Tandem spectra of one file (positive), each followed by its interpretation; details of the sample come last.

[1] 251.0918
43.0181 ... 25 (C2H3O+) / 79.0547 ... 29 (C6H7+)
91.0547 ... 100 (C7H7+) / 105.0695 ... 16 (C8H9+)
107.0492 ... 22 (C7H7O+) / 115.0549 ... 26 (C9H7+)
116.0625 ... 16 / 119.0856 ... 20 (C9H11+)
203.0343 ... 21 (C11H7O4+ loss of C2H8O) / 205.0857 ... 25 (C12H13O3+ loss of CH2O2)
-> C13H14O5, seen as [M+H]+; assigned to Citrinin, CC1=C2C(=COC(C)C2C)C(O)=C(C(=O)O)C1=O. Confidence 0.99. Observed at 158 s.
Possible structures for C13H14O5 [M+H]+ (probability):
- 0.99 Citrinin, CC1=C2C(=COC(C)C2C)C(O)=C(C(=O)O)C1=O
- 0.01 none of these

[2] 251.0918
43.0182 ... 33 (C2H3O+) / 77.0389 ... 32 (C6H5+)
91.0550 ... 100 (C7H7+) / 107.0122 ... 26
107.0491 ... 35 (C7H7O+) / 115.0546 ... 79 (C9H7+)
117.0702 ... 49 (C9H9+) / 119.0859 ... 34 (C9H11+)
131.0858 ... 30 (C10H11+) / 144.0576 ... 28
-> C13H14O5, seen as [M+H]+; assigned to Citrinin, CC1=C2C(=COC(C)C2C)C(O)=C(C(=O)O)C1=O. Confidence 0.95. Observed at 164 s.
Possible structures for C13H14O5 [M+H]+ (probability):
- 0.95 Citrinin, CC1=C2C(=COC(C)C2C)C(O)=C(C(=O)O)C1=O
- 0.05 none of these

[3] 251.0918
43.0181 ... 35 / 77.0387 ... 28 (C6H5+)
79.0548 ... 24 (C6H7+) / 91.0549 ... 100 (C7H7+)
105.0706 ... 26 (C8H9+) / 115.0554 ... 31 (C9H7+)
119.0854 ... 26 (C9H11+) / 131.0857 ... 32 (C10H11+)
203.0341 ... 34 (C11H7O4+ loss of C2H8O) / 205.0848 ... 35 (C12H13O3+ loss of CH2O2)
-> C13H14O5, [M+H]+: Citrinin or an isomer (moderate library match). CC1=C2C(=COC(C)C2C)C(O)=C(C(=O)O)C1=O The isomer CC1=c2c(C)c(O)c(C(=O)O)c(O)c2=COC1C fits about as well. Observed at 162 s.

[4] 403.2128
139.0388 ... 19 (C7H7O3+) / 143.0855 ... 9 (C11H11+)
161.0950 ... 5 (C11H13O+) / 167.0714 ... 7 (C9H11O3+)
193.0852 ... 5 (C11H13O3+) / 259.1329 ... 8 (C16H19O3+)
285.1485 ... 31 (C18H21O3+) / 297.1490 ... 36 (C19H21O3+)
315.1588 ... 29 (C19H23O4+ loss of C4H8O2) / 403.2112 ... 100 (C23H31O6+ (precursor))
-> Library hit: Citreoviridin; C23H30O6; [M+H]+; O1C(C)C(C)(O)C(O)C1(C)C=C(C)C=CC=CC=Cc1oc(=O)cc(OC)c1C. Ambiguous: Citreoviridin 1b (COc1cc(C=CC=CC=CC(C)=CC2(C)OC(C)C(C)(O)C2O)oc(=O)c1C) fits too. Observed at 156 s.

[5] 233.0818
91.0548 ... 24 (C7H7+) / 107.0857 ... 22
119.0852 ... 33 (C9H11+) / 131.0857 ... 31 (C10H11+)
147.0802 ... 20 (C10H11O+ loss of C3H2O3) / 191.0709 ... 45 (C11H11O3+ loss of C2H2O)
203.0345 ... 50 (C11H7O4+ loss of C2H6) / 204.0427 ... 18
205.0856 ... 80 (C12H13O3+ loss of CO) / 233.0800 ... 100 (C13H13O4+ (precursor))
-> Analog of Citrinin (CC1=C2C(=COC(C)C2C)C(O)=C(C(=O)O)C1=O); mass difference -18.0106, -H2O. (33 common, 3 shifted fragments) Ion formula C13H13O4+. Likely change: water lost: an anhydro form, or an in-source dehydration ion of the same compound. The formula is firmer than the structure. Observed at 155 s.

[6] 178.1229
41.0375 ... 5 (C3H5+) / 56.0500 ... 5 (C3H6N+)
58.0654 ... 13 (C3H8N+) / 65.0382 ... 26 (C5H5+)
91.0548 ... 100 (C7H7+ loss of C4H9NO)
-> Ion formula C11H16NO+; adduct and structure open. Class: Benzene and substituted derivatives. Confidence 1.00. Observed at 189 s.
Possible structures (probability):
- 0.30 acetyl-benzyl-dimethylazanium, CC(=O)[N+](C)(C)Cc1ccccc1 as [M]+
- 0.09 4-benzylmorpholine, c1ccc(CN2CCOCC2)cc1 as [M+H]+
- 0.08 N-benzylbutanamide, CCCC(=O)NCc1ccccc1 as [M+H]+
- 0.53 none of these

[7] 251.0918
91.0550 ... 100 (C7H7+) / 93.0712 ... 35 (C7H9+)
105.0686 ... 60 (C8H9+) / 115.0535 ... 47 (C9H7+)
116.0624 ... 36 / 117.0707 ... 39 (C9H9+)
121.0650 ... 32 (C8H9O+) / 131.0859 ... 45 (C10H11+)
203.0347 ... 36 (C11H7O4+ loss of C2H8O) / 205.0839 ... 37 (C12H13O3+ loss of CH2O2)
-> C13H14O5, seen as [M+H]+; assigned to Citrinin, CC1=C2C(=COC(C)C2C)C(O)=C(C(=O)O)C1=O. Confidence 0.94. Observed at 174 s.
Possible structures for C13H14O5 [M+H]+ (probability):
- 0.94 Citrinin, CC1=C2C(=COC(C)C2C)C(O)=C(C(=O)O)C1=O
- 0.06 none of these

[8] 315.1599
83.0497 ... 53 (C5H7O+) / 91.0547 ... 17 (C7H7+)
95.0861 ... 17 (C7H11+) / 107.0866 ... 19 (C8H11+)
109.0655 ... 21 (C7H9O+) / 131.0857 ... 23 (C10H11+)
139.0392 ... 100 (C7H7O3+) / 143.0854 ... 29 (C11H11+)
151.0755 ... 26 (C9H11O2+) / 167.0710 ... 15 (C9H11O3+)
-> Ion formula C19H23O4+; adduct and structure open. May be an in-source fragment. Confidence 0.99. Observed at 155 s.

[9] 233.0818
131.0859 ... 3 (C10H11+) / 147.0799 ... 4 (C10H11O+ loss of C3H2O3)
159.0804 ... 3 (C11H11O+ loss of C2H2O3) / 163.0811 ... 3
177.0216 ... 3 / 191.0712 ... 10 (C11H11O3+ loss of C2H2O)
205.0872 ... 13 (C12H13O3+ loss of CO) / 215.0699 ... 3 (C13H11O3+ loss of H2O)
218.0576 ... 3 / 233.0808 ... 100 (C13H13O4+ (precursor))
-> Ion formula probably C13H13O4+. Confidence 0.77. Observed at 158 s.
Possible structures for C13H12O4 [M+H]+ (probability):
- 0.08 6-acetyl-7-hydroxy-4,8-dimethyl-2H-chromen-2-one, CC(=O)c1cc2c(C)cc(=O)oc2c(C)c1O
- 0.04 Teasperin, CC1CC(=O)C2=C1Oc1cc(O)cc(O)c1C2
- 0.03 3,4,5-trihydroxy-2,7-dimethylnaphthalene-1-carbaldehyde, Cc1cc(O)c2c(O)c(O)c(C)c(C=O)c2c1
- 0.85 none of these

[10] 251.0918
191.0714 ... 13 (C11H11O3+ loss of C2H4O2) / 205.0859 ... 17 (C12H13O3+ loss of CH2O2)
215.0694 ... 5 (C13H11O3+ loss of 2 H2O) / 233.0810 ... 100 (C13H13O4+ loss of H2O)
-> C13H14O5, seen as [M+H]+; assigned to Citrinin, CC1=C2C(=COC(C)C2C)C(=O)C(C(=O)O)=C1O. Class: Benzopyrans. Confidence 0.96. Observed at 164 s.
Possible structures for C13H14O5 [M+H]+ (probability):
- 0.96 Citrinin, CC1=C2C(=COC(C)C2C)C(=O)C(C(=O)O)=C1O
- 0.04 none of these

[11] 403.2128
43.0178 ... 16 (C2H3O+) / 71.0495 ... 16 (C4H7O+)
83.0499 ... 22 (C5H7O+) / 89.0603 ... 31
139.0388 ... 100 (C7H7O3+) / 143.0856 ... 32 (C11H11+)
167.0713 ... 16 (C9H11O3+) / 174.0681 ... 13
285.1485 ... 28 (C18H21O3+) / 297.1482 ... 24 (C19H21O3+)
-> Ion formula C23H31O6+; adduct and structure open. Confidence 1.00. Observed at 156 s.

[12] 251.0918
91.0549 ... 100 (C7H7+) / 93.0714 ... 46 (C7H9+)
95.0491 ... 37 (C6H7O+) / 95.0862 ... 58 (C7H11+)
107.0492 ... 51 (C7H7O+) / 115.0556 ... 42 (C9H7+)
131.0859 ... 37 (C10H11+) / 133.0640 ... 36 (C9H9O+)
162.0692 ... 35 / 203.0347 ... 36 (C11H7O4+ loss of C2H8O)
-> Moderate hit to Citrinin, CC1=c2c(C)c(O)c(C(=O)O)c(O)c2=COC1C; C13H14O5 as [M+H]+. The formula is firmer than the structure. Ambiguous: CC1=C2C(=COC(C)C2C)C(O)=C(C(=O)O)C1=O fits too. Observed at 171 s.

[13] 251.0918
91.0550 ... 100 (C7H7+) / 93.0690 ... 32 (C7H9+)
107.0475 ... 36 (C7H7O+) / 107.0838 ... 47 (C8H11+)
115.0539 ... 56 (C9H7+) / 119.0858 ... 34 (C9H11+)
123.0821 ... 31 / 144.0586 ... 31
147.0441 ... 39 (C9H7O2+) / 203.0328 ... 43 (C11H7O4+ loss of C2H8O)
-> C13H14O5, seen as [M+H]+; assigned to Citrinin, CC1=C2C(=COC(C)C2C)C(O)=C(C(=O)O)C1=O. Confidence 0.93. Observed at 169 s.
Possible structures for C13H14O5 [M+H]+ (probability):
- 0.93 Citrinin, CC1=C2C(=COC(C)C2C)C(O)=C(C(=O)O)C1=O
- 0.07 none of these

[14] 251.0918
137.0966 ... 7 (C9H13O+) / 147.0792 ... 6 (C10H11O+)
163.0752 ... 5 (C10H11O2+ loss of C3H4O3) / 187.0746 ... 5 (C12H11O2+ loss of CH2O2 + H2O)
191.0714 ... 6 (C11H11O3+ loss of C2H4O2) / 205.0860 ... 11 (C12H13O3+ loss of CH2O2)
215.0717 ... 12 (C13H11O3+ loss of 2 H2O) / 233.0810 ... 100 (C13H13O4+ loss of H2O)
-> C13H14O5, seen as [M+H]+; assigned to Citrinin, CC1=C2C(=COC(C)C2C)C(=O)C(C(=O)O)=C1O. Class: Benzopyrans. Confidence 0.97. Observed at 169 s.
Possible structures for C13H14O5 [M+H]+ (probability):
- 0.97 Citrinin, CC1=C2C(=COC(C)C2C)C(=O)C(C(=O)O)=C1O
- 0.03 none of these

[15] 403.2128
43.0181 ... 39 (C2H3O+) / 43.0543 ... 30 (C3H7+)
71.0482 ... 18 (C4H7O+) / 83.0498 ... 100 (C5H7O+)
91.0545 ... 21 (C7H7+) / 105.0703 ... 21 (C8H9+)
119.0865 ... 18 (C9H11+) / 129.0706 ... 21 (C10H9+)
131.0856 ... 20 (C10H11+) / 139.0394 ... 49 (C7H7O3+)
-> Ion formula C23H31O6+; adduct and structure open. Confidence 1.00. Observed at 159 s.

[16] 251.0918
147.0813 ... 10 (C10H11O+) / 191.0716 ... 9 (C11H11O3+ loss of C2H4O2)
205.0854 ... 18 (C12H13O3+ loss of CH2O2) / 215.0723 ... 7
218.0585 ... 4 / 233.0811 ... 100 (C13H13O4+ loss of H2O)
234.0832 ... 4
-> C13H14O5, seen as [M+H]+; assigned to Citrinin, CC1=C2C(=COC(C)C2C)C(=O)C(C(=O)O)=C1O. Confidence 0.98. Observed at 171 s.
Possible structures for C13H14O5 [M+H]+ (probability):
- 0.98 Citrinin, CC1=C2C(=COC(C)C2C)C(=O)C(C(=O)O)=C1O
- 0.02 none of these

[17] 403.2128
89.0608 ... 7 / 139.0389 ... 12 (C7H7O3+)
143.0853 ... 9 (C11H11+) / 145.0851 ... 5 (C7H13O3+)
193.0868 ... 8 (C11H13O3+) / 259.1335 ... 10 (C16H19O3+)
285.1478 ... 28 (C18H21O3+) / 297.1490 ... 39 (C19H21O3+)
315.1599 ... 28 (C19H23O4+ loss of C4H8O2) / 403.2111 ... 100 (C23H31O6+ (precursor))
-> Ion formula C23H31O6+; adduct and structure open. Confidence 1.00. Observed at 158 s.

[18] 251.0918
91.0544 ... 100 (C7H7+) / 95.0843 ... 39 (C7H11+)
107.0479 ... 55 (C7H7O+) / 119.0862 ... 60 (C9H11+)
131.0858 ... 42 (C10H11+) / 141.0708 ... 65 (C11H9+)
144.0571 ... 71 / 175.0360 ... 63
185.0576 ... 37 (C12H9O2+ loss of CH6O3) / 203.0337 ... 65 (C11H7O4+ loss of C2H8O)
-> [M+H]+ of C13H14O5. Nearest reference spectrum Citrinin, CC1=C2C(=COC(C)C2C)C(O)=C(C(=O)O)C1=O; the fit is partial, so an isomer is as likely. Observed at 178 s.

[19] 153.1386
41.0377 ... 60 (C3H5+) / 44.0490 ... 29 (C2H6N+)
55.0535 ... 100 (C4H7+ loss of C5H10N2) / 55.9441 ... 29
69.0697 ... 40 (C5H9+ loss of C4H8N2) / 79.0550 ... 24 (C6H7+ loss of C3H10N2)
96.0813 ... 61 (C6H10N+ loss of C3H7N) / 97.0758 ... 25 (C5H9N2+ loss of C4H8)
98.0847 ... 31 / 111.0909 ... 68 (C6H11N2+ loss of C3H6)
-> C9H16N2, [M+H]+: 1,8-Diazabicyclo[5.4.0]undec-7-ene or an isomer (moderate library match). C1CCC2=NCCCN2CC1. Observed at 191 s.

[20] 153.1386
44.0490 ... 32 (C2H6N+) / 55.0542 ... 100 (C4H7+ loss of C5H10N2)
56.0501 ... 29 (C3H6N+ loss of C6H11N) / 68.0479 ... 22 (C4H6N+ loss of C5H11N)
69.0695 ... 42 (C5H9+ loss of C4H8N2) / 77.0378 ... 38
96.0798 ... 80 (C6H10N+ loss of C3H7N) / 98.0844 ... 56
111.0936 ... 43 / 153.1411 ... 39
-> Level 3: C9H16N2 | [M+H]+ | 1,8-Diazabicyclo[5.4.0]undec-7-ene or isomer | C1CCC2=NCCCN2CC1. Observed at 186 s.

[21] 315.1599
83.0499 ... 17 (C5H7O+) / 131.0857 ... 17 (C10H11+)
139.0388 ... 100 (C7H7O3+) / 143.0856 ... 46 (C11H11+)
167.0711 ... 16 (C9H11O3+) / 179.0692 ... 16 (C10H11O3+)
191.0711 ... 14 (C11H11O3+) / 285.1484 ... 49 (C18H21O3+ loss of CH2O)
297.1484 ... 38 (C19H21O3+ loss of H2O) / 315.1584 ... 15 (C19H23O4+ (precursor))
-> Ion formula C19H23O4+; adduct and structure open. May be an in-source fragment. Confidence 0.99. Observed at 155 s.

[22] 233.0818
43.0183 ... 26 / 91.0550 ... 39 (C7H7+)
107.0845 ... 38 / 119.0863 ... 29 (C9H11+)
147.0796 ... 27 (C10H11O+ loss of C3H2O3) / 169.0656 ... 20 (C12H9O+ loss of CH2O2 + H2O)
191.0717 ... 27 (C11H11O3+ loss of C2H2O) / 203.0348 ... 40 (C11H7O4+ loss of C2H6)
205.0856 ... 70 (C12H13O3+ loss of CO) / 233.0801 ... 100 (C13H13O4+ (precursor))
-> Level 3: related to the [M+H]+ ion of Citrinin, CC1=C2C(=COC(C)C2C)C(O)=C(C(=O)O)C1=O, with -H2O (-18.0106 Da). (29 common, 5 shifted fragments) Ion formula C13H13O4+. The formula is firmer than the structure. Observed at 158 s.

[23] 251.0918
43.0182 ... 51 (C2H3O+) / 67.0537 ... 27 (C5H7+)
68.9977 ... 26 (C3HO2+) / 91.0549 ... 100 (C7H7+)
95.0860 ... 20 (C7H11+) / 115.0544 ... 44 (C9H7+)
141.0708 ... 17 (C11H9+) / 162.0657 ... 17
176.0476 ... 26 / 205.0874 ... 50 (C12H13O3+ loss of CH2O2)
-> C13H14O5, seen as [M+H]+; assigned to Citrinin, CC1=C2C(=COC(C)C2C)C(O)=C(C(=O)O)C1=O. Confidence 0.93. Observed at 176 s.
Possible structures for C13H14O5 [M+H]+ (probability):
- 0.93 Citrinin, CC1=C2C(=COC(C)C2C)C(O)=C(C(=O)O)C1=O
- 0.07 none of these

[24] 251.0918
43.0181 ... 30 (C2H3O+) / 91.0548 ... 100 (C7H7+)
93.0713 ... 24 (C7H9+) / 105.0685 ... 34 (C8H9+)
107.0494 ... 22 (C7H7O+) / 115.0526 ... 42 (C9H7+)
119.0868 ... 26 (C9H11+) / 129.0707 ... 21 (C10H9+)
147.0441 ... 35 (C9H7O2+) / 203.0351 ... 22 (C11H7O4+ loss of C2H8O)
-> C13H14O5, seen as [M+H]+; assigned to Citrinin, CC1=C2C(=COC(C)C2C)C(O)=C(C(=O)O)C1=O. Class: Benzopyrans. Confidence 0.94. Observed at 167 s.
Possible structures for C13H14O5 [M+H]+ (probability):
- 0.94 Citrinin, CC1=C2C(=COC(C)C2C)C(O)=C(C(=O)O)C1=O
- 0.06 none of these

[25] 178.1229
58.0654 ... 23 (C3H8N+) / 59.0732 ... 11
91.0547 ... 31 (C7H7+ loss of C4H9NO) / 119.0492 ... 70 (C8H7O+ loss of C3H9N)
178.1227 ... 100 (C11H16NO+ (precursor))
-> Ion formula C11H16NO+; adduct and structure open. Confidence 1.00. Observed at 188 s.
Possible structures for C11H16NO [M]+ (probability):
- 0.34 (3-formylphenyl)methyl-trimethylazanium, C[N+](C)(C)Cc1cccc(C=O)c1
- 0.27 (2-formylphenyl)methyl-trimethylazanium, C[N+](C)(C)Cc1ccccc1C=O
- 0.16 trimethyl(phenacyl)azanium, C[N+](C)(C)CC(=O)c1ccccc1
- 0.04 (4-formylphenyl)methyl-trimethylazanium, C[N+](C)(C)Cc1ccc(C=O)cc1
- 0.19 none of these

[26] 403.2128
43.0182 ... 50 (C2H3O+) / 71.0486 ... 21 (C4H7O+)
83.0497 ... 100 (C5H7O+) / 91.0550 ... 25 (C7H7+)
105.0694 ... 17 (C8H9+) / 123.0802 ... 18 (C8H11O+)
128.0631 ... 15 / 139.0382 ... 34 (C7H7O3+)
143.0855 ... 16 (C11H11+) / 151.0750 ... 14 (C9H11O2+)
-> Ion formula C23H31O6+; adduct and structure open. Confidence 1.00. Observed at 156 s.

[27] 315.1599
83.0499 ... 100 (C5H7O+) / 107.0861 ... 21 (C8H11+)
109.0661 ... 22 (C7H9O+) / 128.0609 ... 28
135.0812 ... 19 (C9H11O+) / 139.0388 ... 85 (C7H7O3+)
143.0858 ... 46 (C11H11+) / 167.0703 ... 27 (C9H11O3+)
179.0845 ... 18 (C14H11+) / 193.0868 ... 30 (C11H13O3+)
-> Ion formula C19H23O4+; adduct and structure open. May be an in-source fragment. Confidence 0.99. Observed at 157 s.

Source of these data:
Organism or sample type: Penicillium manginii
Mass spectrometer: 6545 Q-TOF LC/MS
Preparation in this study: Cultures grown 11 days at 25 C, extracted with methanol or diluted in acetonitrile, analysed by LC-MS on an Agilent 6545 Q-TOF.
Sample metadata: strain: 31230; extract: diluted in acetonitrile; genotype: wild type; time: 11 days; medium: CY30
Study: Phoenicin switch: Penicillium atrosanguineum on various growth media dataset 2
